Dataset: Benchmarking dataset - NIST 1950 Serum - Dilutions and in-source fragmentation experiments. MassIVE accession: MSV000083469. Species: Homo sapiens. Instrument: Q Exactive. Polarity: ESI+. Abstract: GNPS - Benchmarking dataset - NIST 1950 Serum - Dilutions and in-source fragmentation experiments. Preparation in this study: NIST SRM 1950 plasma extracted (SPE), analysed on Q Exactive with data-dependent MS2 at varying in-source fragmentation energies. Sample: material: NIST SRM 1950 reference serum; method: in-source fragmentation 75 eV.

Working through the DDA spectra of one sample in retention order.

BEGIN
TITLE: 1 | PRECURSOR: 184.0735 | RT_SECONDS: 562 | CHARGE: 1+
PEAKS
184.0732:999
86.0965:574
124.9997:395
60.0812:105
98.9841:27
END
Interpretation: Composition C5H15NO4P+; not identified further.
Peak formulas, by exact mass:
- 184.0732: precursor
- 124.9997: C2H6O4P+ (C3H9N lost)
- 98.9841: H4O4P+ (C5H11N lost)
- 86.0965: C5H12N+ (H3PO4 lost)
- 60.0812: C3H10N+ (C2H5O4P lost)

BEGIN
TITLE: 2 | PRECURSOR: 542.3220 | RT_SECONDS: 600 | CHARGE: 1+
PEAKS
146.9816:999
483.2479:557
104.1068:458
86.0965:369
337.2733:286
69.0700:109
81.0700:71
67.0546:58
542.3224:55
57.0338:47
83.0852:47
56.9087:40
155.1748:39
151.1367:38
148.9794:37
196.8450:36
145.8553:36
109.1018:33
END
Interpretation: C26H50NNaO7P+; most likely C26H50NO7P as [M+Na]+. No structure assigned. Likely class: Glycerophospholipids.
Peak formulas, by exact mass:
- 542.3224: precursor
- 483.2479: C23H41NaO7P+ (C3H9N lost)
- 337.2733: C21H37O3+
- 146.9816: C2H5NaO4P+
- 104.1068: C5H14NO+
- 86.0965: C5H12N+
- 83.0852: C6H11+
- 81.0700: C6H9+
- 69.0700: C5H9+
- 67.0546: C5H7+
- 57.0338: C3H5O+

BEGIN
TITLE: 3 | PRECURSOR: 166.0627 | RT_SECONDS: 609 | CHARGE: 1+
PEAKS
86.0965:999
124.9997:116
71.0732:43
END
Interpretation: Composition C5H13NO3P+; not identified further.
Candidates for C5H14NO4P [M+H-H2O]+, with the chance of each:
- Phosphocholine, C[N+](C)(C)CCOP(=O)([O-])O (0.11)
- not listed (0.89)
Peak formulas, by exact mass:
- 86.0965: C5H12N+ (HPO3 lost)

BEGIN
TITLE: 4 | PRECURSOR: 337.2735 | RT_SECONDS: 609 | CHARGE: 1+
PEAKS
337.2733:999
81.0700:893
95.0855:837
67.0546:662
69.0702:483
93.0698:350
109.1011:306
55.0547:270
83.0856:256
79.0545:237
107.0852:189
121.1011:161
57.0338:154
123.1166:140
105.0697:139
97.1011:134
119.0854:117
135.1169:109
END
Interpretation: Composition C21H37O3+; not identified further.
Peak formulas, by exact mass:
- 337.2733: precursor
- 135.1169: C10H15+
- 123.1166: C9H15+
- 121.1011: C9H13+
- 119.0854: C9H11+
- 109.1011: C8H13+
- 107.0852: C8H11+
- 105.0697: C8H9+
- 97.1011: C7H13+
- 95.0855: C7H11+
- 93.0698: C7H9+
- 83.0856: C6H11+
- 81.0700: C6H9+
- 79.0545: C6H7+
- 69.0702: C5H9+
- 67.0546: C5H7+
- 57.0338: C3H5O+
- 55.0547: C4H7+

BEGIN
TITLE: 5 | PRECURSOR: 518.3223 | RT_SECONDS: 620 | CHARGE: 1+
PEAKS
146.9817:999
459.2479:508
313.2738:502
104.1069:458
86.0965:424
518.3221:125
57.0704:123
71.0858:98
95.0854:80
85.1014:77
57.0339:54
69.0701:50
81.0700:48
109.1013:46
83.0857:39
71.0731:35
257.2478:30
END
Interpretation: C24H50NO7P, seen as [M+Na]+: LPC 16:0. Class: lysophosphatidylcholine.
Peak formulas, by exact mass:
- 518.3221: precursor
- 459.2479: C21H41NaO7P+ (C3H9N lost)
- 313.2738: C19H37O3+
- 146.9817: C2H5NaO4P+
- 109.1013: C8H13+
- 104.1069: C5H14NO+
- 95.0854: C7H11+
- 86.0965: C5H12N+
- 85.1014: C6H13+
- 83.0857: C6H11+
- 81.0700: C6H9+
- 71.0858: C5H11+
- 69.0701: C5H9+
- 57.0704: C4H9+
- 57.0339: C3H5O+

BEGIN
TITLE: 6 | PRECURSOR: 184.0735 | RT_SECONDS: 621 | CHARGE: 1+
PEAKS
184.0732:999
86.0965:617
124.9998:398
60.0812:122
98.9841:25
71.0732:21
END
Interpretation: Composition C5H15NO4P+; not identified further.
Peak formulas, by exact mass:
- 184.0732: precursor
- 124.9998: C2H6O4P+ (C3H9N lost)
- 98.9841: H4O4P+ (C5H11N lost)
- 86.0965: C5H12N+ (H3PO4 lost)
- 60.0812: C3H10N+ (C2H5O4P lost)

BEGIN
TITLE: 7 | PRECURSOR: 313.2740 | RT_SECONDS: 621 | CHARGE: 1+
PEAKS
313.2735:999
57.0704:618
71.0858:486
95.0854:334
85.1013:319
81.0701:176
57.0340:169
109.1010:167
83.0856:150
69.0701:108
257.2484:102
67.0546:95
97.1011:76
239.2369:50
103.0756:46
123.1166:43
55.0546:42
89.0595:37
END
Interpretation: Composition C19H37O3+; not identified further. Likely class: Glycerolipids. Possibly an in-source product of 5.
Peak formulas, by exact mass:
- 313.2735: precursor
- 257.2484: C16H33O2+ (C3H4O lost)
- 239.2369: C16H31O+ (C3H6O2 lost)
- 123.1166: C9H15+ (C10H22O3 lost)
- 109.1010: C8H13+
- 103.0756: C5H11O2+
- 97.1011: C7H13+
- 95.0854: C7H11+
- 85.1013: C6H13+
- 83.0856: C6H11+
- 81.0701: C6H9+
- 71.0858: C5H11+
- 69.0701: C5H9+
- 67.0546: C5H7+
- 57.0704: C4H9+
- 57.0340: C3H5O+
- 55.0546: C4H7+

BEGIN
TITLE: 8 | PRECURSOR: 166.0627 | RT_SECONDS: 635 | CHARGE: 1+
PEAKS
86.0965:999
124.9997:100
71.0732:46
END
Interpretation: Composition C5H13NO3P+; not identified further.
Candidates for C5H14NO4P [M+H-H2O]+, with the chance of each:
- Phosphocholine, C[N+](C)(C)CCOP(=O)([O-])O (0.11)
- not listed (0.89)
Peak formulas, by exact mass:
- 86.0965: C5H12N+ (HPO3 lost)

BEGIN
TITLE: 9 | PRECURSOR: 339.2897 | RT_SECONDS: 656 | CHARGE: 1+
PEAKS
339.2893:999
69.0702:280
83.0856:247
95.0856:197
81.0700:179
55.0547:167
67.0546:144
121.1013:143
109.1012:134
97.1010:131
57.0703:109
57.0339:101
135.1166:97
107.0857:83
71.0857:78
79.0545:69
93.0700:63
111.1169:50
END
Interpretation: Composition C21H39O3+; not identified further. Likely class: Glycerolipids.
Peak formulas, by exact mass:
- 339.2893: precursor
- 135.1166: C10H15+
- 121.1013: C9H13+
- 111.1169: C8H15+
- 109.1012: C8H13+
- 107.0857: C8H11+
- 97.1010: C7H13+
- 95.0856: C7H11+
- 93.0700: C7H9+
- 83.0856: C6H11+
- 81.0700: C6H9+
- 79.0545: C6H7+
- 71.0857: C5H11+
- 69.0702: C5H9+
- 67.0546: C5H7+
- 57.0703: C4H9+
- 57.0339: C3H5O+
- 55.0547: C4H7+

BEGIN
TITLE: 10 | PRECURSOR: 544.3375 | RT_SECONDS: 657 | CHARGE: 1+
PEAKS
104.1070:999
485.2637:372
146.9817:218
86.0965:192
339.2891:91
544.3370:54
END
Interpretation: [M+Na]+ of LPC 18:1, C26H52NO7P; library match, given at the level the spectrum supports. (lysophosphatidylcholine).
Peak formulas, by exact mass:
- 544.3370: precursor
- 485.2637: C23H43NaO7P+ (C3H9N lost)
- 339.2891: C21H39O3+
- 146.9817: C2H5NaO4P+
- 104.1070: C5H14NO+
- 86.0965: C5H12N+

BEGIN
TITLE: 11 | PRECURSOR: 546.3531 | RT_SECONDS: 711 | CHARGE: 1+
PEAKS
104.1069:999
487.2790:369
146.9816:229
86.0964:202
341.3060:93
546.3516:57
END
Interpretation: Lipid LPC 18:0 (C26H54NO7P, [M+Na]+), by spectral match. Class: lysophosphatidylcholine.
Peak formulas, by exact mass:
- 546.3516: precursor
- 487.2790: C23H45NaO7P+ (C3H9N lost)
- 341.3060: C21H41O3+
- 146.9816: C2H5NaO4P+
- 104.1069: C5H14NO+
- 86.0964: C5H12N+

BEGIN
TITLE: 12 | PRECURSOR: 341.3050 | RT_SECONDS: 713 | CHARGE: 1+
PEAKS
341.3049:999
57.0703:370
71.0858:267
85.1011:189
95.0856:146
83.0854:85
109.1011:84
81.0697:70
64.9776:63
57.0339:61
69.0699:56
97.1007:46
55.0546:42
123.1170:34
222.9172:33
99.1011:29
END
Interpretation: Composition C21H41O3+; not identified further. Likely class: Glycerolipids.
Peak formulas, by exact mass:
- 341.3049: precursor
- 123.1170: C9H15+
- 109.1011: C8H13+
- 97.1007: C7H13+
- 95.0856: C7H11+
- 85.1011: C6H13+
- 83.0854: C6H11+
- 81.0697: C6H9+
- 71.0858: C5H11+
- 69.0699: C5H9+
- 57.0703: C4H9+
- 57.0339: C3H5O+
- 55.0546: C4H7+

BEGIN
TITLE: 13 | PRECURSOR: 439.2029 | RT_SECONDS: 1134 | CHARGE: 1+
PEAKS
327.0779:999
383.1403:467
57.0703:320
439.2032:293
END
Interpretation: C26H32O4P+; most likely C26H31O4P as [M+H]+. No structure assigned.
Candidates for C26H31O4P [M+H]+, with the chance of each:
- bis(4-tert-butylphenyl) phenyl phosphate, CC(C)(C)c1ccc(OP(=O)(Oc2ccccc2)Oc2ccc(C(C)(C)C)cc2)cc1 (0.16)
- bis(2-tert-butylphenyl) phenyl phosphate, CC(C)(C)c1ccccc1OP(=O)(Oc1ccccc1)Oc1ccccc1C(C)(C)C (0.15)
- (2,4-ditert-butylphenyl) diphenyl phosphate, CC(C)(C)c1ccc(OP(=O)(Oc2ccccc2)Oc2ccccc2)c(C(C)(C)C)c1 (0.05)
- bis(3-tert-butylphenyl) phenyl phosphate, CC(C)(C)c1cccc(OP(=O)(Oc2ccccc2)Oc2cccc(C(C)(C)C)c2)c1 (0.03)
- not listed (0.61)
Peak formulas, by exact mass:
- 439.2032: precursor
- 383.1403: C22H24O4P+ (C4H8 lost)
- 327.0779: C18H16O4P+ (C8H16 lost)
- 57.0703: C4H9+
